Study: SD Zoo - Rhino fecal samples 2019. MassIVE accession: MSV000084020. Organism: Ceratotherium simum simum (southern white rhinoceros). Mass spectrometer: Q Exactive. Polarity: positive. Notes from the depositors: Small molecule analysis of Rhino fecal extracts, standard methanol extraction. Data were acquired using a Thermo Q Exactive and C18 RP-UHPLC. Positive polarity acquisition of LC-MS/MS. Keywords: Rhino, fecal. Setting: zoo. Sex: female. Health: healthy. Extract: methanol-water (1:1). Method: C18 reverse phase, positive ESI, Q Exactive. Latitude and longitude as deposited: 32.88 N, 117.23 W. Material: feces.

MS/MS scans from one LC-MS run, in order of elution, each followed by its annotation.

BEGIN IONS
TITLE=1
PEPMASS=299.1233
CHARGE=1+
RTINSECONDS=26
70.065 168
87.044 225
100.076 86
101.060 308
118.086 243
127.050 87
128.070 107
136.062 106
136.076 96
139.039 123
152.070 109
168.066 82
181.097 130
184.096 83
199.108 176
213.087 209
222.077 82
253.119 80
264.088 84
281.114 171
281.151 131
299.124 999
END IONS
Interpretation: Ion formula probably C13H19N2O6+. This ion alone may not settle the call.
Peaks: 299.124: C13H19N2O6+ (precursor); 281.114: C13H17N2O5+ loss of H2O; 253.119: C12H17N2O4+ loss of CH2O2; 222.077: C11H12NO4+ loss of C2H7NO2; 213.087: C9H13N2O4+ loss of C4H6O2; 199.108: C9H15N2O3+; 184.096: C9H14NO3+; 181.097: C9H13N2O2+; 168.066: C8H10NO3+; 152.070: C8H10NO2+; 139.039: C7H7O3+; 136.076: C8H10NO+; 128.070: C6H10NO2+; 127.050: C5H7N2O2+; 118.086: C5H12NO2+; 101.060: C5H9O2+; 100.076: C5H10NO+; 87.044: C4H7O2+; 70.065: C4H8N+

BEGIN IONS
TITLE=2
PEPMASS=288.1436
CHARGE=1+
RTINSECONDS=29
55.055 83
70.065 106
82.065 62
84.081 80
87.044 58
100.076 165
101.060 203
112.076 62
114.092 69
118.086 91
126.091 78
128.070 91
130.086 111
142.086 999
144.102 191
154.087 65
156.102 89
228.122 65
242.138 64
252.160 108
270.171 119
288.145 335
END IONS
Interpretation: Formula only (level 4): C13H21NO6, [M+H]+.
Peaks: 288.145: C13H22NO6+ (precursor); 242.138: C12H20NO4+ loss of CH2O2; 228.122: C11H18NO4+ loss of C2H4O2; 156.102: C8H14NO2+; 154.087: C8H12NO2+; 144.102: C7H14NO2+; 142.086: C7H12NO2+; 130.086: C6H12NO2+; 128.070: C6H10NO2+; 126.091: C7H12NO+; 118.086: C5H12NO2+; 114.092: C6H12NO+; 112.076: C6H10NO+; 101.060: C5H9O2+; 100.076: C5H10NO+; 87.044: C4H7O2+; 84.081: C5H10N+; 82.065: C5H8N+; 70.065: C4H8N+; 55.055: C4H7+

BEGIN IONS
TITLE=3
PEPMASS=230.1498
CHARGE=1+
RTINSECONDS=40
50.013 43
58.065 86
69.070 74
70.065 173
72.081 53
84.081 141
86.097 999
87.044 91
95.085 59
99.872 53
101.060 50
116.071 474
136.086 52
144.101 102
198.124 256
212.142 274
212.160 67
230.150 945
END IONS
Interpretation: Ion formula C10H20N3O3+; adduct and structure open. Class: Carboxylic acids and derivatives.
Peaks: 230.150: C10H20N3O3+ (precursor); 198.124: C9H16N3O2+ loss of CH4O; 144.101: C7H14NO2+ loss of C3H6N2O; 136.086: C7H10N3+ loss of C3H10O3; 116.071: C5H10NO2+; 101.060: C5H9O2+; 95.085: C7H11+; 87.044: C4H7O2+; 86.097: C5H12N+; 84.081: C5H10N+; 72.081: C4H10N+; 70.065: C4H8N+; 69.070: C5H9+; 58.065: C3H8N+

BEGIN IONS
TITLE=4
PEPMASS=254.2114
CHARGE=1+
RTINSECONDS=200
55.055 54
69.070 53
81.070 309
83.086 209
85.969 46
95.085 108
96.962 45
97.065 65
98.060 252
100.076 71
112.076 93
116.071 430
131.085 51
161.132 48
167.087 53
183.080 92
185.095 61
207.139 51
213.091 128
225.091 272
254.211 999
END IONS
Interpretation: Ion formula C15H28NO2+; adduct and structure open.
Peaks: 254.211: C15H28NO2+ (precursor); 161.132: C12H17+ loss of C3H11NO2; 131.085: C10H11+; 116.071: C5H10NO2+; 112.076: C6H10NO+; 100.076: C5H10NO+; 98.060: C5H8NO+; 97.065: C6H9O+; 95.085: C7H11+; 83.086: C6H11+; 81.070: C6H9+; 69.070: C5H9+; 55.055: C4H7+

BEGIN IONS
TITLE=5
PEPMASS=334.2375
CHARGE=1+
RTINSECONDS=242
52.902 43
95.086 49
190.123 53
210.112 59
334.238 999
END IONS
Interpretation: Ion formula C20H32NO3+; adduct and structure open.
Peaks: 334.238: C20H32NO3+ (precursor); 210.112: C11H16NO3+; 190.123: C12H16NO+; 95.086: C7H11+

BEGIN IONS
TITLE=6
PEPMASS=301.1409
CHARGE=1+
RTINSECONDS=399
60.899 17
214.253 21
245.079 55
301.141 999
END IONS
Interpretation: Ion formula C16H22NaO4+; adduct and structure open.
Possible structures for C16H22O4 [M+Na]+ (probability): ditert-butyl benzene-1,4-dicarboxylate, CC(C)(C)OC(=O)c1ccc(C(=O)OC(C)(C)C)cc1, p=24%; ditert-butyl benzene-1,3-dicarboxylate, CC(C)(C)OC(=O)c1cccc(C(=O)OC(C)(C)C)c1, p=3%; none of these, p=73%
Peaks: 301.141: C16H22NaO4+ (precursor); 245.079: C12H14NaO4+ loss of C4H8
